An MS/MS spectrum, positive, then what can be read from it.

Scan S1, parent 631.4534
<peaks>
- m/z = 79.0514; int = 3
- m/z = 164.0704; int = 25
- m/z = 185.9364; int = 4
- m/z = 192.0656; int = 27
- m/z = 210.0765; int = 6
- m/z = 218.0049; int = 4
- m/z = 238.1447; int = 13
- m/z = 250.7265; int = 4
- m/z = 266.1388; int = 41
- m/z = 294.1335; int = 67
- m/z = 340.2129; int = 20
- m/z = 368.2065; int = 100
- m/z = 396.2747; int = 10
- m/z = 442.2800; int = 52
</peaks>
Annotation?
Unknown. tR 11.9 min.

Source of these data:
Mass spectrometer: Q Exactive
Preparation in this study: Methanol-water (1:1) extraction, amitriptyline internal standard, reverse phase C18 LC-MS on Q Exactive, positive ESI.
Run details: method: C18 reverse phase, positive ESI, Q Exactive; extract: methanol-water (1:1); medium: diluted BHI; time: 6 h; setting: anaerobic; treatment: IQ; run type: medium control
Dataset: Bacteroides thetaiotaomicron
Accession: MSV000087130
